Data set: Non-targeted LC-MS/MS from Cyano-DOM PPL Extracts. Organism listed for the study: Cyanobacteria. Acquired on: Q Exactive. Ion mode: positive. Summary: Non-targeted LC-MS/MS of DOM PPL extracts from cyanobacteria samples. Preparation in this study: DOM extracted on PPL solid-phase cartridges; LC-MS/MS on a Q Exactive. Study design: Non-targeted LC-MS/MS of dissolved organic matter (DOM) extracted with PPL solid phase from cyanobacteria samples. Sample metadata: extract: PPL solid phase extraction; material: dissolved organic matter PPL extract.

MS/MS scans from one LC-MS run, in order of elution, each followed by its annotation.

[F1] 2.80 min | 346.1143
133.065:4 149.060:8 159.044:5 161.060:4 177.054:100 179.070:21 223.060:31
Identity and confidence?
Ion formula C14H20NO9+; adduct and structure open.
Peak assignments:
- 133.065 = C9H9O+
- 149.060 = C9H9O2+
- 159.044 = C10H7O2+
- 161.060 = C10H9O2+
- 177.054 = C10H9O3+
- 179.070 = C10H11O3+
- 223.060 = C11H11O5+

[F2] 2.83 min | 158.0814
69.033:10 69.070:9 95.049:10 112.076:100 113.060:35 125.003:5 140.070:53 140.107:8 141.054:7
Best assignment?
Ion formula C7H12NO3+; adduct and structure open.
Peak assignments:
- 69.033 = C4H5O+ (C3H7NO2 lost)
- 69.070 = C5H9+ (C2H3NO3 lost)
- 95.049 = C6H7O+ (CH5NO2 lost)
- 112.076 = C6H10NO+ (CH2O2 lost)
- 113.060 = C6H9O2+ (CH3NO lost)
- 140.070 = C7H10NO2+ (H2O lost)
- 141.054 = C7H9O3+ (NH3 lost)

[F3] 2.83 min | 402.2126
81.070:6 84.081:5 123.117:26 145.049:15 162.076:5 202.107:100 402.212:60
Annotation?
Likely formula C19H31NO8 ([M+H]+, ion C19H32NO8+).
Possible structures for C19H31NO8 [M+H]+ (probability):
- CC1(C)CC(OC(=O)CCC(=O)O)CC(C)(C)N1CCOC(=O)CCC(=O)O (in silico) 0.22
- other 0.78
Peak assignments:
- 81.070 = C6H9+
- 84.081 = C5H10N+
- 123.117 = C9H15+
- 145.049 = C6H9O4+
- 162.076 = C6H12NO4+
- 202.107 = C9H16NO4+
- 402.212 = C19H32NO8+ (precursor)

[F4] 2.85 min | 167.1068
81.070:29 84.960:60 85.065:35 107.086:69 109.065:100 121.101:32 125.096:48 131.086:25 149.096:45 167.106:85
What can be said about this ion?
Ion formula C10H15O2+; adduct and structure open.
Peak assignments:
- 81.070 = C6H9+ (C4H6O2 lost)
- 85.065 = C5H9O+ (C5H6O lost)
- 107.086 = C8H11+ (C2H4O2 lost)
- 109.065 = C7H9O+ (C3H6O lost)
- 121.101 = C9H13+ (CH2O2 lost)
- 125.096 = C8H13O+ (C2H2O lost)
- 131.086 = C10H11+ (2 H2O lost)
- 149.096 = C10H13O+ (H2O lost)
- 167.106 = C10H15O2+ (precursor)

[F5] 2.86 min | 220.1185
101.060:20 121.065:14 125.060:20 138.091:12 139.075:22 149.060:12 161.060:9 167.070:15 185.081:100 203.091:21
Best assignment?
Ion formula C9H18NO5+; adduct and structure open.
Peak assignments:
- 101.060 = C5H9O2+
- 121.065 = C8H9O+ (CH9NO4 lost)
- 125.060 = C7H9O2+ (C2H9NO3 lost)
- 139.075 = C8H11O2+ (CH7NO3 lost)
- 149.060 = C9H9O2+ (H9NO3 lost)
- 167.070 = C9H11O3+ (2 H2O + NH3 lost)
- 185.081 = C9H13O4+ (H2O + NH3 lost)
- 203.091 = C9H15O5+ (NH3 lost)

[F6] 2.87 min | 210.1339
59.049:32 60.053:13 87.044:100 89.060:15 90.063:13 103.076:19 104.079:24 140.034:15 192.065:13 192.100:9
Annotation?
Likely formula C8H16O5 ([M+NH4]+, ion C8H20NO5+).
Peak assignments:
- 59.049 = C3H7O+
- 87.044 = C4H7O2+
- 89.060 = C4H9O2+
- 103.076 = C5H11O2+

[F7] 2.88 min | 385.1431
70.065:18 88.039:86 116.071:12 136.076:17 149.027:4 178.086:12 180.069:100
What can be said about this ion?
Likely formula C17H24N2O6S ([M+H]+, ion C17H25N2O6S+).
Possible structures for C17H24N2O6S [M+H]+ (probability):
- CC(=O)NC(Cc1ccc(O)cc1)C(=O)N(C)C(CC[S+](C)[O-])C(=O)O (in silico) 0.10
- other 0.90
Peak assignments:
- 70.065 = C4H8N+
- 88.039 = C3H6NO2+
- 116.071 = C5H10NO2+
- 136.076 = C8H10NO+
- 149.027 = C5H9O3S+
- 178.086 = C10H12NO2+
- 180.069 = C6H14NO3S+

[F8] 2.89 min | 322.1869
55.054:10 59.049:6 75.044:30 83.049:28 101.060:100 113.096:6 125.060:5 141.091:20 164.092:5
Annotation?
Likely formula C14H24O7 ([M+NH4]+, ion C14H28NO7+).
Peak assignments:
- 55.054 = C4H7+
- 59.049 = C3H7O+
- 75.044 = C3H7O2+
- 83.049 = C5H7O+
- 101.060 = C5H9O2+
- 113.096 = C7H13O+
- 125.060 = C7H9O2+
- 141.091 = C8H13O2+
- 164.092 = C6H14NO4+

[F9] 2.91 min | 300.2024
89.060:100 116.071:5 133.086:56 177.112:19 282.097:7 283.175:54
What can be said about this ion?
Best structure, with high confidence: Hexaethylene glycol, OCCOCCOCCOCCOCCOCCO (C12H26O7, [M+NH4]+).
Possible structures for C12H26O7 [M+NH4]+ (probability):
- Hexaethylene glycol, OCCOCCOCCOCCOCCOCCO 0.94
- other 0.06
Peak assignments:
- 89.060 = C4H9O2+ from *CCOCCO
- 133.086 = C6H13O3+ from *CCOCCOCCO
- 283.175 = C12H27O7+ (NH3 lost)

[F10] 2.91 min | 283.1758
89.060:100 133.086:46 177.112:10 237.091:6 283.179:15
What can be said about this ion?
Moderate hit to Hexaethylene glycol, O(CCO)CCOCCOCCOCCOCCO; C12H26O7 as [M+H]+. The formula is firmer than the structure. Possibly an in-source product of F9.
Peak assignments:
- 89.060 = C4H9O2+
- 133.086 = C6H13O3+
- 177.112 = C8H17O4+

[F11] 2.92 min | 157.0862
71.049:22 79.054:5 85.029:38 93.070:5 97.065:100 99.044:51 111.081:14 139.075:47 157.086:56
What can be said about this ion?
Ion formula C8H13O3+; adduct and structure open.
Peak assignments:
- 71.049 = C4H7O+ (C4H6O2 lost)
- 79.054 = C6H7+ (C2H6O3 lost)
- 85.029 = C4H5O2+ (C4H8O lost)
- 93.070 = C7H9+ (CH2O2 + H2O lost)
- 97.065 = C6H9O+ (C2H4O2 lost)
- 99.044 = C5H7O2+ (C3H6O lost)
- 111.081 = C7H11O+ (CH2O2 lost)
- 139.075 = C8H11O2+ (H2O lost)
- 157.086 = C8H13O3+ (precursor)

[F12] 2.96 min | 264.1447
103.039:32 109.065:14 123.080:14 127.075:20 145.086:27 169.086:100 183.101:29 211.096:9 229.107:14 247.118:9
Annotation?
Ion formula C11H22NO6+; adduct and structure open.
Peak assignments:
- 103.039 = C4H7O3+
- 109.065 = C7H9O+
- 123.080 = C8H11O+
- 127.075 = C7H11O2+
- 145.086 = C7H13O3+
- 169.086 = C9H13O3+ (C2H9NO3 lost)
- 183.101 = C10H15O3+ (CH7NO3 lost)
- 211.096 = C11H15O4+ (2 H2O + NH3 lost)
- 229.107 = C11H17O5+ (H2O + NH3 lost)
- 247.118 = C11H19O6+ (NH3 lost)

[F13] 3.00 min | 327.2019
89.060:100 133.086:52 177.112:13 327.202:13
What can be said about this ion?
Ion formula C14H31O8+; adduct and structure open. Class: Organooxygen compounds.
Peak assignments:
- 89.060 = C4H9O2+
- 133.086 = C6H13O3+
- 177.112 = C8H17O4+
- 327.202 = C14H31O8+ (precursor)

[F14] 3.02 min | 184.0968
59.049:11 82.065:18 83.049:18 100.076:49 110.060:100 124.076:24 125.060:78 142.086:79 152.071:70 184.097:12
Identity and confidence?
Ion formula C9H14NO3+; adduct and structure open.
Peak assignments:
- 59.049 = C3H7O+
- 82.065 = C5H8N+
- 83.049 = C5H7O+
- 100.076 = C5H10NO+ (C4H4O2 lost)
- 110.060 = C6H8NO+ (C3H6O2 lost)
- 124.076 = C7H10NO+ (C2H4O2 lost)
- 125.060 = C7H9O2+ (C2H5NO lost)
- 142.086 = C7H12NO2+ (C2H2O lost)
- 152.071 = C8H10NO2+ (CH4O lost)
- 184.097 = C9H14NO3+ (precursor)

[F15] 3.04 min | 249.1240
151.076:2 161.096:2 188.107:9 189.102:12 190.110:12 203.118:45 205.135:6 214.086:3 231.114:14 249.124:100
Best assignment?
Ion formula C13H17N2O3+; adduct and structure open.
Peak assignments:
- 151.076 = C9H11O2+ (C4H6N2O lost)
- 161.096 = C11H13O+ (C2H4N2O2 lost)
- 188.107 = C12H14NO+ (CH3NO2 lost)
- 189.102 = C11H13N2O+ (C2H4O2 lost)
- 190.110 = C11H14N2O+•
- 203.118 = C12H15N2O+ (CH2O2 lost)
- 205.135 = C12H17N2O+ (CO2 lost)
- 214.086 = C13H12NO2+ (H2O + NH3 lost)
- 231.114 = C13H15N2O2+ (H2O lost)
- 249.124 = C13H17N2O3+ (precursor)

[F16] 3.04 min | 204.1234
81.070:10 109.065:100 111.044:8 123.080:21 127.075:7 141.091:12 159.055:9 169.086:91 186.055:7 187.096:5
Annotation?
Ion formula C9H18NO4+; adduct and structure open. Class: Lactones.
Peak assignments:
- 81.070 = C6H9+
- 109.065 = C7H9O+ (C2H9NO3 lost)
- 111.044 = C6H7O2+ (C3H11NO2 lost)
- 123.080 = C8H11O+ (CH7NO3 lost)
- 127.075 = C7H11O2+ (C2H7NO2 lost)
- 141.091 = C8H13O2+ (CH5NO2 lost)
- 169.086 = C9H13O3+ (H2O + NH3 lost)
- 187.096 = C9H15O4+ (NH3 lost)

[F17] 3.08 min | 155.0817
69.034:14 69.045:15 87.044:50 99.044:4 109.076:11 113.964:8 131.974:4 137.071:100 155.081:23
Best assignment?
Likely formula C7H10N2O2 ([M+H]+, ion C7H11N2O2+).
Possible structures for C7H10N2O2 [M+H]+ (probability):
- 4-pyrazol-1-ylbutanoic acid, O=C(O)CCCn1cccn1 0.45
- other 0.55
Peak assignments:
- 69.034 = C4H5O+ (C3H6N2O lost)
- 69.045 = C3H5N2+ (C4H6O2 lost)
- 87.044 = C4H7O2+ (C3H4N2 lost)
- 99.044 = C5H7O2+ (C2H4N2 lost)
- 109.076 = C6H9N2+ (CH2O2 lost)
- 137.071 = C7H9N2O+ (H2O lost)
- 155.081 = C7H11N2O2+ (precursor)

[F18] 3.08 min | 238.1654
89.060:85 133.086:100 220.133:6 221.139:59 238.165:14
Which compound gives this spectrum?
Ion formula C10H24NO5+; adduct and structure open.
Peak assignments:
- 89.060 = C4H9O2+
- 133.086 = C6H13O3+
- 221.139 = C10H21O5+ (NH3 lost)
- 238.165 = C10H24NO5+ (precursor)

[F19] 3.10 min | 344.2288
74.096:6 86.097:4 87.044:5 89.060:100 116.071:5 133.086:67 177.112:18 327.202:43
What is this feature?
Best structure, with high confidence: heptaethylene glycol, OCCOCCOCCOCCOCCOCCOCCO (C14H30O8, [M+NH4]+).
Possible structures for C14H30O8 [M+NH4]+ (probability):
- heptaethylene glycol, OCCOCCOCCOCCOCCOCCOCCO 0.94
- other 0.06
Peak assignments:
- 87.044 = C4H7O2+
- 89.060 = C4H9O2+ from *CCOCCO
- 133.086 = C6H13O3+ from *CCOCCOCCO
- 177.112 = C8H17O4+ from *CCOCCOCCOCCO
- 327.202 = C14H31O8+ (NH3 lost)

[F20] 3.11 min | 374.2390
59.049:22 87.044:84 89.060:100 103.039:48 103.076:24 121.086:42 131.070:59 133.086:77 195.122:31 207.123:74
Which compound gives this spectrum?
Likely formula C15H32O9 ([M+NH4]+, ion C15H36NO9+). Class: Organooxygen compounds.
Possible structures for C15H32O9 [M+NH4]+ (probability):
- OCCOCCOCCOCCOCCOCCOCC(O)CO 0.16
- other 0.84
Peak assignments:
- 59.049 = C3H7O+
- 87.044 = C4H7O2+
- 89.060 = C4H9O2+
- 103.039 = C4H7O3+
- 103.076 = C5H11O2+
- 121.086 = C5H13O3+
- 131.070 = C6H11O3+
- 133.086 = C6H13O3+
- 195.122 = C8H19O5+

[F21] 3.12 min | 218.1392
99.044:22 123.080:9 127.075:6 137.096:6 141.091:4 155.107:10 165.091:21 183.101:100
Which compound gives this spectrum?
Likely formula C10H16O4 ([M+NH4]+, ion C10H20NO4+).
Possible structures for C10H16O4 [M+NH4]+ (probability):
- 6,9-dioxo-decanoic acid, CC(=O)CCC(=O)CCCCC(=O)O 0.22
- other 0.78
Peak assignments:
- 99.044 = C5H7O2+
- 123.080 = C8H11O+ (C2H9NO3 lost)
- 127.075 = C7H11O2+ (C3H9NO2 lost)
- 137.096 = C9H13O+ (CH7NO3 lost)
- 141.091 = C8H13O2+ (C2H7NO2 lost)
- 155.107 = C9H15O2+ (CH5NO2 lost)
- 165.091 = C10H13O2+ (2 H2O + NH3 lost)
- 183.101 = C10H15O3+ (H2O + NH3 lost)

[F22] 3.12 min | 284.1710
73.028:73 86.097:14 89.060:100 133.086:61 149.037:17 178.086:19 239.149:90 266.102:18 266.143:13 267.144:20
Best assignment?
Likely formula C11H22O7 ([M+NH4]+, ion C11H26NO7+).
Peak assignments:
- 73.028 = C3H5O2+
- 89.060 = C4H9O2+
- 133.086 = C6H13O3+
- 239.149 = C10H23O6+ (CH3NO lost)
- 267.144 = C11H23O7+ (NH3 lost)

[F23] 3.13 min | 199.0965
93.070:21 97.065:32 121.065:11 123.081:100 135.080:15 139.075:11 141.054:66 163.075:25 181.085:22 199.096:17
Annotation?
Likely formula C10H14O4 ([M+H]+, ion C10H15O4+).
Peak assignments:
- 93.070 = C7H9+
- 97.065 = C6H9O+
- 121.065 = C8H9O+ (C2H6O3 lost)
- 123.081 = C8H11O+ (C2H4O3 lost)
- 135.080 = C9H11O+ (CH2O2 + H2O lost)
- 139.075 = C8H11O2+ (C2H4O2 lost)
- 141.054 = C7H9O3+ (C3H6O lost)
- 163.075 = C10H11O2+ (2 H2O lost)
- 181.085 = C10H13O3+ (H2O lost)
- 199.096 = C10H15O4+ (precursor)

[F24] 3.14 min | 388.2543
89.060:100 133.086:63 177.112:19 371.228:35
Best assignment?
Best structure, with high confidence: Octaethylene glycol, OCCOCCOCCOCCOCCOCCOCCOCCO (C16H34O9, [M+NH4]+).
Possible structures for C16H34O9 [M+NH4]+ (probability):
- Octaethylene glycol, OCCOCCOCCOCCOCCOCCOCCOCCO 0.92
- other 0.08
Peak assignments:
- 89.060 = C4H9O2+ from *CCOCCO
- 133.086 = C6H13O3+ from *CCOCCOCCO
- 177.112 = C8H17O4+ from *CCOCCOCCOCCO
- 371.228 = C16H35O9+ (NH3 lost)

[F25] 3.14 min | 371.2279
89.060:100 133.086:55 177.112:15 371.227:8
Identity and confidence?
Best structure, with high confidence: Octaethylene glycol, OCCOCCOCCOCCOCCOCCOCCOCCO (C16H34O9, [M+H]+).
Possible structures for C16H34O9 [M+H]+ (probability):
- Octaethylene glycol, OCCOCCOCCOCCOCCOCCOCCOCCO 0.92
- other 0.08
Peak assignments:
- 89.060 = C4H9O2+ from *CCOCCO
- 133.086 = C6H13O3+ from *CCOCCOCCO
- 177.112 = C8H17O4+ from *CCOCCOCCOCCO
- 371.227 = C16H35O9+ (precursor)

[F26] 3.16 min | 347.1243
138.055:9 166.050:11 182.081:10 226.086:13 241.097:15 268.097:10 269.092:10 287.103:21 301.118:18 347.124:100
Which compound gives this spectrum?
Ion formula C17H19N2O6+; adduct and structure open.
Peak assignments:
- 138.055 = C7H8NO2+
- 166.050 = C8H8NO3+
- 182.081 = C9H12NO3+
- 226.086 = C14H12NO2+
- 241.097 = C14H13N2O2+
- 268.097 = C16H14NO3+ (CH5NO3 lost)
- 269.092 = C15H13N2O3+ (C2H6O3 lost)
- 287.103 = C15H15N2O4+ (C2H4O2 lost)
- 301.118 = C16H17N2O4+ (CH2O2 lost)
- 347.124 = C17H19N2O6+ (precursor)

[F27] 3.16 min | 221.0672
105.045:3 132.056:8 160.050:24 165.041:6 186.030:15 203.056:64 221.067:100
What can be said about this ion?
Putatively 6-propionylpteridine-2,4(1H,3H)-dione (C9H8N4O3, [M+H]+): C(C)C(=O)c1cnc2[nH]c(=O)[nH]c(=O)c2n1.
Peak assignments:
- 105.045 = C6H5N2+
- 132.056 = C7H6N3+ (C2H3NO3 lost)
- 160.050 = C8H6N3O+ (CH3NO2 lost)
- 165.041 = C6H5N4O2+ from *c1cnc2[nH]c(=O)[nH]c(=O)c2n1
- 203.056 = C9H7N4O2+ (H2O lost)
- 221.067 = C9H9N4O3+ (precursor)

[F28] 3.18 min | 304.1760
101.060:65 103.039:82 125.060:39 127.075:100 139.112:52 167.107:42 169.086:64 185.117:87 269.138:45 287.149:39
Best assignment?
Ion formula C14H26NO6+; adduct and structure open.
Peak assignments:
- 101.060 = C5H9O2+
- 103.039 = C4H7O3+
- 125.060 = C7H9O2+
- 127.075 = C7H11O2+
- 139.112 = C9H15O+
- 167.107 = C10H15O2+
- 169.086 = C9H13O3+
- 185.117 = C10H17O3+
- 269.138 = C14H21O5+ (H2O + NH3 lost)
- 287.149 = C14H23O6+ (NH3 lost)

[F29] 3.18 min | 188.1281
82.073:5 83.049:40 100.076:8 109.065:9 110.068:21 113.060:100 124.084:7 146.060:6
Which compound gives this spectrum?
Likely formula C9H14O3 ([M+NH4]+, ion C9H18NO3+).
Peak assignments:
- 83.049 = C5H7O+
- 109.065 = C7H9O+ (C2H9NO2 lost)
- 113.060 = C6H9O2+ (C3H9NO lost)

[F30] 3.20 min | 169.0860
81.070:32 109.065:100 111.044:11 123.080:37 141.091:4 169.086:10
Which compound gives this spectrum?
Ion formula C9H13O3+; adduct and structure open.
Peak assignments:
- 81.070 = C6H9+ (C3H4O3 lost)
- 109.065 = C7H9O+ (C2H4O2 lost)
- 111.044 = C6H7O2+ (C3H6O lost)
- 123.080 = C8H11O+ (CH2O2 lost)
- 141.091 = C8H13O2+ (CO lost)
- 169.086 = C9H13O3+ (precursor)

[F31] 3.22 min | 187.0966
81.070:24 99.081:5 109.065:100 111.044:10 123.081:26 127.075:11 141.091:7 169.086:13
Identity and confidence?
Likely formula C9H14O4 ([M+H]+, ion C9H15O4+).
Peak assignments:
- 81.070 = C6H9+
- 99.081 = C6H11O+ (C3H4O3 lost)
- 109.065 = C7H9O+ (C2H6O3 lost)
- 111.044 = C6H7O2+ (C3H8O2 lost)
- 123.081 = C8H11O+ (CH2O2 + H2O lost)
- 127.075 = C7H11O2+ (C2H4O2 lost)
- 141.091 = C8H13O2+ (CH2O2 lost)
- 169.086 = C9H13O3+ (H2O lost)

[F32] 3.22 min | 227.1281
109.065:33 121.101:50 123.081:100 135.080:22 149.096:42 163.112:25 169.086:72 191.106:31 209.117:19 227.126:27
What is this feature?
Likely formula C12H18O4 ([M+H]+, ion C12H19O4+).
Peak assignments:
- 109.065 = C7H9O+
- 121.101 = C9H13+
- 123.081 = C8H11O+
- 135.080 = C9H11O+ (C3H8O3 lost)
- 149.096 = C10H13O+ (C2H6O3 lost)
- 163.112 = C11H15O+ (CH2O2 + H2O lost)
- 169.086 = C9H13O3+ (C3H6O lost)
- 191.106 = C12H15O2+ (2 H2O lost)
- 209.117 = C12H17O3+ (H2O lost)
- 227.126 = C12H19O4+ (precursor)

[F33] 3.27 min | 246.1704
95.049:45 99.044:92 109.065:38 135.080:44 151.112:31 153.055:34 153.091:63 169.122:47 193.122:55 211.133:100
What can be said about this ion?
Ion formula C12H24NO4+; adduct and structure open.
Peak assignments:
- 95.049 = C6H7O+
- 99.044 = C5H7O2+
- 109.065 = C7H9O+
- 135.080 = C9H11O+
- 151.112 = C10H15O+ (C2H9NO3 lost)
- 153.091 = C9H13O2+ (C3H11NO2 lost)
- 169.122 = C10H17O2+ (C2H7NO2 lost)
- 193.122 = C12H17O2+ (2 H2O + NH3 lost)
- 211.133 = C12H19O3+ (H2O + NH3 lost)

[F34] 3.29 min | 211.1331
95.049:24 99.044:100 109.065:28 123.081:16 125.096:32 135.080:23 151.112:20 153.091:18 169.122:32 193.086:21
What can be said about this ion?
Ion formula C12H19O3+; adduct and structure open. Co-elutes with F33, which gives this ion as a fragment: possibly formed in the source.
Peak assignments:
- 95.049 = C6H7O+
- 99.044 = C5H7O2+
- 109.065 = C7H9O+
- 123.081 = C8H11O+ (C4H8O2 lost)
- 125.096 = C8H13O+ (C4H6O2 lost)
- 135.080 = C9H11O+ (C3H8O2 lost)
- 151.112 = C10H15O+ (C2H4O2 lost)
- 153.091 = C9H13O2+ (C3H6O lost)
- 169.122 = C10H17O2+ (C2H2O lost)

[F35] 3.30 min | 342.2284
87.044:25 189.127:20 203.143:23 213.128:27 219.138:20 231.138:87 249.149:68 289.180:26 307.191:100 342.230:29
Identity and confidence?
Likely formula C18H28O5 ([M+NH4]+, ion C18H32NO5+).
Peak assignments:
- 87.044 = C4H7O2+
- 213.128 = C15H17O+
- 231.138 = C15H19O2+
- 249.149 = C15H21O3+ (C3H11NO2 lost)
- 289.180 = C18H25O3+ (2 H2O + NH3 lost)
- 307.191 = C18H27O4+ (H2O + NH3 lost)
- 342.230 = C18H32NO5+ (precursor)

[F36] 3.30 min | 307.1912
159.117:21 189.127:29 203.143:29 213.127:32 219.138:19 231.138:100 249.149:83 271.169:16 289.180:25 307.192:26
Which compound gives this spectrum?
Ion formula C18H27O4+; adduct and structure open. May be an in-source fragment of F35.
Peak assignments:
- 159.117 = C12H15+
- 189.127 = C13H17O+
- 203.143 = C14H19O+
- 213.127 = C15H17O+ (C3H10O3 lost)
- 219.138 = C14H19O2+ (C4H8O2 lost)
- 231.138 = C15H19O2+ (C3H8O2 lost)
- 249.149 = C15H21O3+ (C3H6O lost)
- 271.169 = C18H23O2+ (2 H2O lost)
- 289.180 = C18H25O3+ (H2O lost)
- 307.192 = C18H27O4+ (precursor)

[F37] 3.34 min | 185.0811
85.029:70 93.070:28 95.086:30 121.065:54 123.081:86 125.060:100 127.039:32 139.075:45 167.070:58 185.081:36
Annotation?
Ion formula C9H13O4+; adduct and structure open.
Peak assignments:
- 85.029 = C4H5O2+
- 93.070 = C7H9+ (C2H4O4 lost)
- 95.086 = C7H11+ (C2H2O4 lost)
- 121.065 = C8H9O+ (CH2O2 + H2O lost)
- 123.081 = C8H11O+ (CH2O3 lost)
- 125.060 = C7H9O2+ (C2H4O2 lost)
- 127.039 = C6H7O3+ (C3H6O lost)
- 139.075 = C8H11O2+ (CH2O2 lost)
- 167.070 = C9H11O3+ (H2O lost)
- 185.081 = C9H13O4+ (precursor)

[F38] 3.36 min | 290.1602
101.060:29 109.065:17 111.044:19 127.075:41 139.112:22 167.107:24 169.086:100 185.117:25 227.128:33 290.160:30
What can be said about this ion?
Ion formula C13H24NO6+; adduct and structure open.
Peak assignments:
- 101.060 = C5H9O2+
- 109.065 = C7H9O+
- 111.044 = C6H7O2+
- 127.075 = C7H11O2+
- 139.112 = C9H15O+
- 167.107 = C10H15O2+
- 169.086 = C9H13O3+
- 185.117 = C10H17O3+
- 227.128 = C12H19O4+ (CH5NO2 lost)
- 290.160 = C13H24NO6+ (precursor)
